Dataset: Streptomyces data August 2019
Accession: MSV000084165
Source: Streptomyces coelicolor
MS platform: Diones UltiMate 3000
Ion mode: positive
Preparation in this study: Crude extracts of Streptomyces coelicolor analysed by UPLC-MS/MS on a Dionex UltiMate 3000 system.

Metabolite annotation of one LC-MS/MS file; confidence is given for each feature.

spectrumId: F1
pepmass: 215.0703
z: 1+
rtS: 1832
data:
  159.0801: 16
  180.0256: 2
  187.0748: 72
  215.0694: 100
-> Ion formula C13H11O3+; adduct and structure open. (p = 0.96).
Assigned peaks: 159.0801: C11H11O+ loss of C2O2 | 187.0748: C12H11O2+ loss of CO | 215.0694: C13H11O3+ precursor

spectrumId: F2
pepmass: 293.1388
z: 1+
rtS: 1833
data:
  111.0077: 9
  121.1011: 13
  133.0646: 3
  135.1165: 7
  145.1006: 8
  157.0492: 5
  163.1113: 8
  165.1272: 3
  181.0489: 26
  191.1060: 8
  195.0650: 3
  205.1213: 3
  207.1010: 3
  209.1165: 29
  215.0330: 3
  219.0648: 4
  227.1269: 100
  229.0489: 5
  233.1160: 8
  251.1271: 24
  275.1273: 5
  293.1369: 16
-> Ion C16H21O5+, likely [M+H]+ of C16H20O5; structure open. (p = 0.88).
Assigned peaks: 111.0077: C5H3O3+ loss of C11H18O2 | 121.1011: C9H13+ loss of C7H8O5 | 135.1165: C10H15+ loss of C6H6O5 | 145.1006: C11H13+ loss of C5H8O5 | 157.0492: C7H9O4+ loss of C9H12O | 163.1113: C11H15O+ loss of C5H6O4 | 181.0489: C9H9O4+ loss of C7H12O | 191.1060: C12H15O2+ loss of C4H6O3 | 209.1165: C12H17O3+ loss of C4H4O2 | 219.0648: C12H11O4+ loss of C4H10O | 227.1269: C12H19O4+ loss of C4H2O | 233.1160: C14H17O3+ loss of C2H4O2 | 251.1271: C14H19O4+ loss of C2H2O | 275.1273: C16H19O4+ loss of H2O | 293.1369: C16H21O5+ precursor

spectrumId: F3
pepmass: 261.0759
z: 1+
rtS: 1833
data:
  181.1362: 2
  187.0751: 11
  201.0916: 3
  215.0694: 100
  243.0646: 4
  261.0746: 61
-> Ion formula C14H13O5+; adduct and structure open. (p = 0.99).
Assigned peaks: 187.0751: C12H11O2+ loss of C2H2O3 | 215.0694: C13H11O3+ loss of CH2O2 | 243.0646: C14H11O4+ loss of H2O | 261.0746: C14H13O5+ precursor

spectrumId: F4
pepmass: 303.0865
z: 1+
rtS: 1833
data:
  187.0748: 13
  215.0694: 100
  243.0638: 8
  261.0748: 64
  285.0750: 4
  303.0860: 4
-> Ion formula C16H15O6+; adduct and structure open. (p = 1.00).
Assigned peaks: 187.0748: C12H11O2+ loss of C4H4O4 | 215.0694: C13H11O3+ loss of C3H4O3 | 243.0638: C14H11O4+ loss of C2H4O2 | 261.0748: C14H13O5+ loss of C2H2O | 285.0750: C16H13O5+ loss of H2O | 303.0860: C16H15O6+ precursor

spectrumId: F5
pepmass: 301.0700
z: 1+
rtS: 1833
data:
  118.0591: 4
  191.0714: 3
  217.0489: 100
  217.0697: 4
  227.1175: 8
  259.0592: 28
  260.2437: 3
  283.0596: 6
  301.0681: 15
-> Ion formula C16H13O6+; adduct and structure open. (p = 1.00).
Assigned peaks: 217.0489: C12H9O4+ loss of C4H4O2 | 259.0592: C14H11O5+ loss of C2H2O | 283.0596: C16H11O5+ loss of H2O | 301.0681: C16H13O6+ precursor

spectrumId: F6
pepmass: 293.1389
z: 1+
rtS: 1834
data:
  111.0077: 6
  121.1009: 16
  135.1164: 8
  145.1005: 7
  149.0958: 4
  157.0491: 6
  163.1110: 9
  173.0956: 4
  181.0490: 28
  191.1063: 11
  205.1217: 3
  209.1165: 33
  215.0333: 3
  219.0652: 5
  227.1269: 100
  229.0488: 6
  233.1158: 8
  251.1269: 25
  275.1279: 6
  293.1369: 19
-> Ion C16H21O5+, likely [M+H]+ of C16H20O5; structure open. (p = 0.88).
Assigned peaks: 111.0077: C5H3O3+ loss of C11H18O2 | 121.1009: C9H13+ loss of C7H8O5 | 135.1164: C10H15+ loss of C6H6O5 | 145.1005: C11H13+ loss of C5H8O5 | 157.0491: C7H9O4+ loss of C9H12O | 163.1110: C11H15O+ loss of C5H6O4 | 173.0956: C12H13O+ loss of C4H8O4 | 181.0490: C9H9O4+ loss of C7H12O | 191.1063: C12H15O2+ loss of C4H6O3 | 209.1165: C12H17O3+ loss of C4H4O2 | 219.0652: C12H11O4+ loss of C4H10O | 227.1269: C12H19O4+ loss of C4H2O | 233.1158: C14H17O3+ loss of C2H4O2 | 251.1269: C14H19O4+ loss of C2H2O | 275.1279: C16H19O4+ loss of H2O | 293.1369: C16H21O5+ precursor

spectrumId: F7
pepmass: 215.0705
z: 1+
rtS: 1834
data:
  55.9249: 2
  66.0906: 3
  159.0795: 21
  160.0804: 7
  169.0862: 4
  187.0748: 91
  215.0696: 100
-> Ion formula C13H11O3+; adduct and structure open. (p = 0.96).
Assigned peaks: 159.0795: C11H11O+ loss of C2O2 | 187.0748: C12H11O2+ loss of CO | 215.0696: C13H11O3+ precursor

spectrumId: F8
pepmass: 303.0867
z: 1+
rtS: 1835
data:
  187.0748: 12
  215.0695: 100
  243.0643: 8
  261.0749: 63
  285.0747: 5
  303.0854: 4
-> Ion formula C16H15O6+; adduct and structure open. (p = 1.00).
Assigned peaks: 187.0748: C12H11O2+ loss of C4H4O4 | 215.0695: C13H11O3+ loss of C3H4O3 | 243.0643: C14H11O4+ loss of C2H4O2 | 261.0749: C14H13O5+ loss of C2H2O | 285.0747: C16H13O5+ loss of H2O | 303.0854: C16H15O6+ precursor
